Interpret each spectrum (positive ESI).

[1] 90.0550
42.0335=11 = C2H4N+ loss of CH4O2
44.0488=100 = C2H6N+ loss of CH2O2
44.9965=18 = CHO2+ loss of C2H7N
45.0329=5 = C2H5O+ loss of CH3NO
46.0627=2
70.0631=2
Interpretation: Likely formula C3H7NO2 ([M+H]+, ion C3H8NO2+). Likely class: Carboxylic acids and derivatives. Observed at 1009 s.
Candidates for C3H7NO2 [M+H]+, with the chance of each: Alanine, CC(N)C(=O)O (0.48) | Sarcosine, CNCC(=O)O (0.10) | beta-Alanine, NCCC(=O)O (0.05) | not listed (0.37)

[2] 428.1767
182.0808=2
212.0912=1
230.1014=2
248.1127=18 = C10H18NO6+
266.1223=1
392.1549=4 = C16H26NO10+ loss of 2 H2O
410.1658=65 = C16H28NO11+ loss of H2O
411.1687=1
428.1767=100 = precursor
Interpretation: Likely formula C16H29NO12 ([M+H]+, ion C16H30NO12+). Observed at 1110 s.
Candidates for C16H29NO12 [M+H]+, with the chance of each: O=C(O)CCCNCC1(O)OCC(O)C(OC2OC(CO)C(O)C(O)C2O)C1O (in silico) (0.06) | O=C(O)CCCNCC1(O)OC(CO)C(OC2OC(CO)C(O)C(O)C2O)C1O (in silico) (0.04) | not listed (0.90)

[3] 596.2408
45.0330=3
57.0326=8 = C3H5O+
61.0279=20 = C2H5O2+
69.0319=2
73.0280=12 = C3H5O2+
75.0435=13 = C3H7O2+
85.0277=66 = C4H5O2+
91.0386=100 = C3H7O3+
93.0543=45 = C3H9O3+
97.0280=28 = C5H5O2+
99.0426=2
103.0378=5 = C4H7O3+
115.0380=5 = C5H7O3+
117.0546=3
127.0383=21 = C6H7O3+
129.0551=1
145.0487=46 = C6H9O4+
163.0595=31 = C6H11O5+
Interpretation: Likely formula C21H38O18 ([M+NH4]+, ion C21H42NO18+). Likely class: Glycerolipids. Observed at 1166 s.
Candidates for C21H38O18 [M+NH4]+, with the chance of each: OCC(CO)OC1OC(CO)C(OC2OC(CO)C(OC3OC(CO)C(O)C(O)C3O)C(O)C2O)C(O)C1O (0.06) | OCC(O)COC1OC(COC2OC(COC3OC(CO)C(O)C(O)C3O)C(O)C(O)C2O)C(O)C(O)C1O (0.04) | OCC(O)COC1OC(CO)C(O)C(OC2OC(CO)C(O)C(OC3OC(CO)C(O)C(O)C3O)C2O)C1O (0.03) | not listed (0.87)

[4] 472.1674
148.0601=3
160.0612=1
226.0709=7 = C10H12NO5+
238.0694=2
256.0812=3
274.0915=9 = C11H16NO7+
292.1026=34 = C11H18NO8+
436.1445=13 = C17H26NO12+ loss of 2 H2O
454.1555=100 = C17H28NO13+ loss of H2O
455.1568=2
472.1662=61 = precursor
Interpretation: Likely formula C17H29NO14 ([M+H]+, ion C17H30NO14+). Observed at 1093 s.
Candidates for C17H29NO14 [M+H]+, with the chance of each: O=C(O)CCC(NCC1(O)OCC(O)C(OC2OC(CO)C(O)C(O)C2O)C1O)C(=O)O (0.14) | O=C(O)CCC(NCC1(O)OC(CO)C(OC2OC(CO)C(O)C(O)C2O)C1O)C(=O)O (in silico) (0.05) | not listed (0.81)

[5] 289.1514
43.0282=4
54.0329=10 = C3H4N+
55.0535=89 = C4H7+
56.0496=38 = C3H6N+
59.0483=4 = C3H7O+
60.0552=5
82.0290=6 = C4H4NO+
82.0647=29 = C5H8N+
83.0479=18
84.0440=100 = C4H6NO+
85.0278=33 = C4H5O2+
100.0751=57 = C5H10NO+
101.0594=16 = C5H9O2+
102.0544=13 = C4H8NO2+
130.0497=31 = C5H8NO3+
138.0911=15 = C8H12NO+
160.1075=9 = C6H14N3O2+
166.0874=6
Interpretation: Likely formula C11H20N4O5 ([M+H]+, ion C11H21N4O5+). Likely class: Carboxylic acids and derivatives. Observed at 1074 s.
Candidates for C11H20N4O5 [M+H]+, with the chance of each: N=C(N)NCCCCC(=O)NC(CCC(=O)O)C(=O)O (in silico) (0.22) | not listed (0.78)

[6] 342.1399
45.0330=29 = C2H5O+
55.0174=17 = C3H3O+
56.0480=13
57.0328=17 = C3H5O+
60.0446=18 = C2H6NO+
61.0281=70 = C2H5O2+
69.0330=39 = C4H5O+
71.0111=16
73.0279=68 = C3H5O2+
84.0433=20 = C4H6NO+
85.0280=83 = C4H5O2+
96.0437=39 = C5H6NO+
97.0282=100 = C5H5O2+
98.0597=25 = C5H8NO+
115.0387=31 = C5H7O3+
127.0391=14 = C6H7O3+
144.0661=38 = C6H10NO3+
162.0769=14
Interpretation: Likely formula C12H23NO10 ([M+H]+, ion C12H24NO10+). Observed at 1220 s.
Candidates for C12H23NO10 [M+H]+, with the chance of each: Trehalosamine, NC1C(OC2OC(CO)C(O)C(O)C2O)OC(CO)C(O)C1O (0.08) | 3-trehalosamine, NC1C(O)C(CO)OC(OC2OC(CO)C(O)C(O)C2O)C1O (0.05) | NC1C(OC2(CO)OC(CO)C(O)C2O)OC(CO)C(O)C1O (0.05) | NCC1(OC2OC(CO)C(O)C(O)C2O)OC(CO)C(O)C1O (0.05) | not listed (0.77)

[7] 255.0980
41.0387=7
43.0173=24
45.0325=8
55.0177=12 = C3H3O+
55.0539=3
57.0327=31 = C3H5O+
61.0277=8 = C2H5O2+
69.0334=11 = C4H5O+
70.0639=6
71.0131=7 = C3H3O2+
73.0290=9 = C3H5O2+
78.0333=32 = C5H4N+
80.0239=3
80.0490=49 = C5H6N+
85.0262=3
106.0284=36 = C6H4NO+
123.0549=100 = C6H7N2O+
125.0687=3
Interpretation: Level 2: Nicotinamide riboside | C11H15N2O5 | [M]+ | NC(=O)c1ccc[n+](C2OC(CO)C(O)C2O)c1. Belongs to Organooxygen compounds. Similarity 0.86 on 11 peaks. Observed at 1519 s.

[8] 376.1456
41.0378=7
43.0171=24
45.0327=13
55.0176=27 = C3H3O+
57.0328=80 = C3H5O+
59.0490=17 = C3H7O+
61.0278=46 = C2H5O2+
69.0327=50 = C4H5O+
71.0122=21 = C3H3O2+
73.0280=100 = C3H5O2+
85.0280=71 = C4H5O2+
87.0435=16 = C4H7O2+
97.0284=66 = C5H5O2+
103.0385=10 = C4H7O3+
113.0233=7 = C5H5O3+
115.0386=66 = C5H7O3+
125.0231=46 = C6H5O3+
133.0491=93 = C5H9O4+
Interpretation: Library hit: Lactobionic acid; C12H22O12; [M+NH4]+; O(C1OC(CO)C(O)C(O)C1O)C(C(O)CO)C(O)C(O)C(=O)O. No standard was run, so an isomer is possible. (Lipids and lipid-like molecules > Fatty Acyls). Observed at 1109 s.

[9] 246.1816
58.0648=23 = C3H8N+
59.0725=2
60.0806=8 = C3H10N+
72.0804=2
82.0650=4
84.0807=6 = C5H10N+
98.0966=3
100.0755=100 = C5H10NO+
117.1019=40 = C5H13N2O+
118.0857=8 = C5H12NO2+
127.0862=2
128.0705=4 = C6H10NO2+
142.0859=2
169.0965=3
170.0818=3
187.1063=2
228.1706=2
246.1811=40 = precursor
Interpretation: Likely formula C11H24N3O3 ([M]+, ion C11H24N3O3+). Likely class: Carboxylic acids and derivatives. Observed at 1440 s.
Candidates for C11H24N3O3 [M]+, with the chance of each: C[N+](C)(C)CC(=O)NCCCCC(N)C(=O)O (0.22) | C[N+](C)(C)CC(=O)NC(CCCCN)C(=O)O (in silico) (0.12) | not listed (0.66)

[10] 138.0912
51.0220=4 = C4H3+ loss of C4H9NO
55.0168=2 = C3H3O+ loss of C5H9N
65.0381=3 = C5H5+ loss of C3H7NO
77.0379=92 = C6H5+ phenyl
77.0718=1
91.0535=70 = C7H7+ benzyl/tropylium
93.0437=2
93.0693=66 = C7H9+ loss of CH3NO
94.0397=2
95.0714=1
102.0453=2
103.0534=98 = C8H7+ loss of H2O + NH3
108.0799=2
110.0955=1
120.0806=2
121.0641=100 = C8H9O+ loss of NH3
123.0665=2
138.0906=17 = precursor
Interpretation: C8H11NO, seen as [M+H]+. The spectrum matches Tyramine, NCCc1ccc(O)cc1 (MSI level 2). Stereochemistry is not determined. Class: Benzene and substituted derivatives. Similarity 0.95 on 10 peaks. Observed at 1748 s.

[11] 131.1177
43.0176=2 = C2H3O+ loss of C4H12N2
55.0538=1 = C4H7+ loss of C2H8N2O
60.0438=4 = C2H6NO+ loss of C4H9N
72.0442=24 = C3H6NO+ loss of C3H9N
72.0805=52 = C4H10N+ loss of C2H5NO
114.0912=100 = C6H12NO+ loss of NH3
131.1176=22 = precursor
Interpretation: N-acetylputrescine, C6H14N2O, [M+H]+, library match (level 2). SMILES OC(C)=NCCCCN. Belongs to Organic acids and derivatives > Carboximidic acids and derivatives. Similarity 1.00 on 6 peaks. Observed at 1350 s.

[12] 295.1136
43.0171=62 = C2H3O+
55.0182=43 = C3H3O+
57.0329=60 = C3H5O+
69.0331=51 = C4H5O+
70.0286=52 = C3H4NO+
74.0227=49 = C2H4NO2+
81.0325=74 = C5H5O+
82.0287=100 = C4H4NO+
84.0436=71 = C4H6NO+
85.0271=52
87.0547=48 = C3H7N2O+
95.0489=71 = C6H7O+
96.0439=64 = C5H6NO+
97.0281=95 = C5H5O2+
108.0442=78 = C6H6NO+
112.0383=83 = C5H6NO2+
122.0599=82 = C7H8NO+
152.0341=54 = C7H6NO3+
Interpretation: Likely formula C10H18N2O8 ([M+H]+, ion C10H19N2O8+). Observed at 1004 s.

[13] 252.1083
90.0553=4 = C3H8NO2+
97.0276=1
102.0546=6 = C4H8NO2+
168.0660=2
216.0866=17 = C9H14NO5+ loss of 2 H2O
223.9764=3
234.0972=100 = C9H16NO6+ loss of H2O
235.0984=1
252.1075=13 = precursor
Interpretation: Likely formula C9H17NO7 ([M+H]+, ion C9H18NO7+). Likely class: Carboxylic acids and derivatives. Observed at 1068 s.
Candidates for C9H17NO7 [M+H]+, with the chance of each: N-(1-Deoxy-1-fructosyl)alanine, CC(NCC1(O)OC(CO)C(O)C1O)C(=O)O (0.11) | N-(1-deoxy-fructopyranos-1-yl)-alanine betaine, CC(NCC1(O)OCC(O)C(O)C1O)C(=O)O (0.11) | CC(NC(C=O)C(O)C(O)C(O)CO)C(=O)O (0.11) | CC(NCC(=O)C(O)C(O)C(O)CO)C(=O)O (0.04) | not listed (0.63)

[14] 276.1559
84.0437=3 = C4H6NO+
84.0802=19 = C5H10N+
114.0668=1
129.1009=3 = C6H13N2O+
130.0499=5 = C5H8NO3+
130.0858=39 = C6H12NO2+
147.1123=100 = C6H15N2O2+
167.1177=4 = C9H15N2O+
213.1231=9 = C10H17N2O3+ loss of CH5NO2
258.1444=6 = C11H20N3O4+ loss of H2O
259.1279=12 = C11H19N2O5+ loss of NH3
276.1551=59 = precursor
Interpretation: Level 2: C11H21N3O5 | [M+H]+ | NC(CCCCNC(=O)CCC(N)C(=O)O)C(=O)O. Class: Organic acids and derivatives / Carboxylic acids and derivatives. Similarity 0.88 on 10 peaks. Observed at 1137 s.

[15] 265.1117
122.0710=100 = C6H8N3+
144.0473=28 = C6H10NOS+
265.1112=5 = precursor
Interpretation: Composition C12H17N4OS+; not identified further. Likely class: Diazines. Observed at 1374 s.

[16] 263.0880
56.0490=5 = C3H6N+
70.0279=71 = C3H4NO+
74.0232=36 = C2H4NO2+
84.0438=82 = C4H6NO+
84.0806=7 = C5H10N+
88.0388=13 = C3H6NO2+
102.0545=53 = C4H8NO2+
130.0493=100 = C5H8NO3+
131.0310=3
136.0377=4
148.0602=48 = C5H10NO4+
171.0757=3
172.0621=4
181.1333=3
182.0432=10
199.0715=3
217.0797=5
245.0794=5
Interpretation: Likely formula C9H14N2O7 ([M+H]+, ion C9H15N2O7+). Observed at 1189 s.
Candidates for C9H14N2O7 [M+H]+, with the chance of each: beta-Asp-Glu, NC(CC(=O)NC(CCC(=O)O)C(=O)O)C(=O)O (0.28) | Asp-Glu, NC(CC(=O)O)C(=O)NC(CCC(=O)O)C(=O)O (0.04) | not listed (0.68)

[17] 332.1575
43.0172=5 = C2H3O+
60.0434=5 = C2H6NO+
60.0548=16
70.0282=24 = C3H4NO+
70.0647=100 = C4H8N+
71.0489=6 = C4H7O+
72.0441=8 = C3H6NO+
72.0802=15 = C4H10N+
74.0233=5 = C2H4NO2+
88.0391=22 = C3H6NO2+
99.0080=7 = C4H3O3+
112.0862=13 = C5H10N3+
114.1026=4 = C5H12N3+
115.0863=8 = C5H11N2O+
116.0699=15 = C5H10NO2+
130.0970=9 = C5H12N3O+
158.0911=11 = C6H12N3O2+
175.1191=4 = C6H15N4O2+
Interpretation: Likely formula C12H21N5O6 ([M+H]+, ion C12H22N5O6+). Observed at 1082 s.

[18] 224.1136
44.0488=1 = C2H6N+
62.0596=5 = C2H8NO+
74.0598=6 = C3H8NO+
86.0596=8 = C4H8NO+
97.0278=2 = C5H5O2+
98.0593=1 = C5H8NO+
128.0699=3 = C6H10NO2+ loss of C2H8O4
140.0706=3 = C7H10NO2+ loss of CH8O4
158.0808=7 = C7H12NO3+ loss of CH6O3
170.0814=3 = C8H12NO3+ loss of 3 H2O
188.0914=36 = C8H14NO4+ loss of 2 H2O
206.1024=100 = C8H16NO5+ loss of H2O
224.1140=19 = precursor
Interpretation: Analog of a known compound (O=CC(NCC(O)CO)C(O)C(O)C(O)CO); mass difference -30.0106, -CH2O. (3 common, 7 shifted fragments) Likely C8H17NO6, observed as [M+H]+. The link is tentative. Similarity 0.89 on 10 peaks. Observed at 994 s.

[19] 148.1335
45.0331=100 = C2H5O+
45.0574=3
58.0652=2
60.0807=34 = C3H10N+ loss of C4H8O2
86.0975=1
89.0588=2
148.1329=38 = precursor
Interpretation: Composition C7H18NO2+; not identified further. Likely class: Organonitrogen compounds. Observed at 1153 s.

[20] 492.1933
61.0279=2
69.0329=3
73.0281=18 = C3H5O2+
85.0281=20 = C4H5O2+
91.0385=19 = C3H7O3+
97.0275=25 = C5H5O2+
103.0382=6 = C4H7O3+
115.0389=16 = C5H7O3+
127.0387=18 = C6H7O3+
133.0493=40 = C5H9O4+
145.0491=44 = C6H9O4+
163.0600=100 = C6H11O5+
169.0491=4
195.0652=3
241.0703=9 = C11H13O6+
259.0818=15
277.0916=6
295.1017=32 = C11H19O9+
Interpretation: Likely formula C17H30O15 ([M+NH4]+, ion C17H34NO15+). Likely class: Organooxygen compounds. Observed at 1085 s.
Candidates for C17H30O15 [M+NH4]+, with the chance of each: OCC1OC(O)C(OC2OC(COC3OCC(O)C(O)C3O)C(O)C(O)C2O)C(O)C1O (0.08) | OCC1OC(OC2C(COC3OCC(O)C(O)C3O)OC(O)C(O)C2O)C(O)C(O)C1O (0.04) | not listed (0.88)

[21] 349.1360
60.0553=35
70.0289=5 = C3H4NO+
70.0648=100 = C4H8N+
71.0491=11 = C4H7O+
72.0796=10 = C4H10N+
74.0241=4 = C2H4NO2+
85.0281=5 = C4H5O2+
95.0597=17 = C5H7N2+
98.0607=10 = C5H8NO+
112.0866=7 = C5H10N3+
116.0704=29 = C5H10NO2+
117.0695=4 = C9H9+
130.0968=7 = C5H12N3O+
138.0183=5 = C6H4NO3+
140.0730=4
158.0913=4
175.1154=7
190.0499=6 = C10H8NO3+
Interpretation: Likely formula C12H20N4O8 ([M+H]+, ion C12H21N4O8+). Likely class: Carboxylic acids and derivatives. Observed at 1188 s.
Candidates for C12H20N4O8 [M+H]+, with the chance of each: N=C(N)NCCCC(NC(=O)C(O)(CC(=O)O)CC(=O)O)C(=O)O (0.21) | N2-(2-Carboxymethyl-2-hydroxysuccinoyl)arginine, COC(=O)C(O)(CC(=O)O)C(=O)NC(CCCNC(=N)N)C(=O)O (0.10) | NC(N)=NCCCC(N)C(=O)OC(=O)CC(O)(CC(=O)O)C(=O)O (0.05) | not listed (0.64)

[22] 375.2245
58.0646=3 = C3H8N+
60.0804=5 = C3H10N+
82.0651=1 = C5H8N+
100.0752=22 = C5H10NO+
102.0542=1 = C4H8NO2+
110.0600=1
117.1020=7 = C5H13N2O+
127.0860=2 = C6H11N2O+
129.1014=1 = C6H13N2O+
169.0966=11 = C8H13N2O2+
187.1070=2 = C8H15N2O3+
228.1700=10 = C11H22N3O2+
246.1806=4 = C11H24N3O3+
257.1150=1
271.1290=1 = C12H19N2O5+
298.1394=1 = C13H20N3O5+ loss of C3H11NO
316.1497=2 = C13H22N3O6+ loss of C3H9N
375.2236=100 = precursor
Interpretation: Composition C16H31N4O6+; not identified further. Likely class: Carboxylic acids and derivatives. Observed at 1243 s.

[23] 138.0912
42.0333=2
55.0179=3
69.0079=1
77.0380=84 = C6H5+ phenyl
77.0724=1
78.0437=1
78.9839=2
91.0536=58 = C7H7+ benzyl/tropylium
93.0695=57 = C7H9+ loss of CH3NO
102.0436=2
103.0216=2
103.0536=87 = C8H7+ loss of H2O + NH3
119.0480=2
120.9134=2
121.0644=100 = C8H9O+ loss of NH3
122.0643=3
Interpretation: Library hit: Tyramine; C8H11NO; [M+H]+; c1cc(CCN)ccc1O. Compound class: Benzenoids / Benzene and substituted derivatives. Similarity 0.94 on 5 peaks. Observed at 1689 s.

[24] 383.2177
71.0484=5 = C4H7O+
134.0785=2
145.0867=15
173.0797=8 = C8H13O4+
178.0942=3
193.1330=50 = C11H17N2O+
212.0954=2
237.2217=3
263.1730=5
295.1656=6 = C15H23N2O4+ loss of C4H8O2
313.1754=100 = C15H25N2O5+ loss of C4H6O
314.1773=3
342.3336=2
365.2068=79 = C19H29N2O5+ loss of H2O
366.1534=2
366.1792=3
367.1526=3
383.2185=34 = precursor
Interpretation: Composition C19H31N2O6+; not identified further. Likely class: Carboxylic acids and derivatives. Observed at 1752 s.

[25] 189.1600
41.0381=15 = C3H5+
42.0335=4 = C2H4N+
43.0173=2
43.0419=2
44.0492=4 = C2H6N+
45.0568=7
55.0541=6 = C4H7+
56.0492=44 = C3H6N+
57.0696=2 = C4H9+
58.0649=5 = C3H8N+ dimethyliminium
59.0736=2
60.0805=23 = C3H10N+ protonated trimethylamine
65.0375=2 = C5H5+
67.0540=30 = C5H7+
69.0572=6
74.0234=2 = C2H4NO2+
84.0807=100 = C5H10N+
85.0646=2 = C5H9O+
Interpretation: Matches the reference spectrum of Nepsilon,nepsilon,nepsilon-trimethyllysine. Formula C9H20N2O2, ion [M+H]+, structure [N+](C)(C)(C)CCCCC(N)C(=O)[O-]. Class: Organic acids and derivatives / Carboxylic acids and derivatives. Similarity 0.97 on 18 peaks. Observed at 1410 s.

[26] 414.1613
42.0328=25 = C2H4N+
45.0330=23 = C2H5O+
61.0279=79 = C2H5O2+
69.0330=18 = C4H5O+
73.0278=44 = C3H5O2+
84.0440=62 = C4H6NO+
85.0277=54 = C4H5O2+
90.0550=33 = C3H8NO2+
91.0386=40 = C3H7O3+
97.0287=65 = C5H5O2+
102.0548=59 = C4H8NO2+
126.0554=22 = C6H8NO2+
127.0395=18 = C6H7O3+
156.0650=61 = C7H10NO3+
168.0642=25 = C8H10NO3+
174.0755=33 = C7H12NO4+
216.0868=100 = C9H14NO5+
234.0964=60 = C9H16NO6+
Interpretation: Likely formula C15H27NO12 ([M+H]+, ion C15H28NO12+). Observed at 1126 s.

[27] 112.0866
41.0376=7 = C3H5+ loss of C2H5N3
42.0335=100 = C2H4N+ loss of C3H6N2
42.0691=1
43.0367=6
44.0475=3
54.0335=26 = C3H4N+ loss of C2H6N2
55.0400=7
56.0489=11 = C3H6N+ loss of C2H4N2
68.0256=3
68.0485=13 = C4H6N+ loss of CH4N2
95.0595=11 = C5H7N2+ loss of NH3
Interpretation: Likely formula C5H9N3 ([M+H]+, ion C5H10N3+). Observed at 1857 s.

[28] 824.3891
126.0539=6 = C6H8NO2+
129.1020=7 = C6H13N2O+
138.0543=12 = C7H8NO2+
144.0663=5
147.1126=8 = C6H15N2O2+
168.0657=9 = C8H10NO3+
195.1123=7 = C10H15N2O2+
204.0876=9 = C9H10N5O+
213.1234=6 = C10H17N2O3+
258.1445=10
275.1714=9 = C11H23N4O4+
320.1606=6
401.2025=12 = C17H29N4O7+
418.2291=100 = C17H32N5O7+
526.2518=4
603.2953=18
621.3112=5
806.3728=7 = C33H56N7O16+ loss of H2O
Interpretation: Likely formula C33H57N7O17 ([M+H]+, ion C33H58N7O17+). Likely class: Saccharolipids. Observed at 1066 s.
Candidates for C33H57N7O17 [M+H]+, with the chance of each: (NAG)(NAM)-AqK, CC(=O)NC1C(OC2C(CO)OC(O)C(NC(C)=O)C2OC(C)C(=O)NC(C)C(=O)NC(CCC(=O)NC(CCCCN)C(=O)O)C(N)=O)OC(CO)C(O)C1O (in silico) (0.10) | CC(=O)NC1C(O)OC(CO)C(OC2OC(CO)C(O)C(OC(C)C(=O)NC(C)C(=O)NC(CCC(=O)NC(CCCCN)C(=O)O)C(N)=O)C2NC(C)=O)C1O (0.06) | not listed (0.84)

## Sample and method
Sample origin: Mus musculus
MS platform: Agilent 6545 series quadrupole
Sample metadata: material: feces; mouse group: A; strain: C57BL/6; time: day 9
Dataset: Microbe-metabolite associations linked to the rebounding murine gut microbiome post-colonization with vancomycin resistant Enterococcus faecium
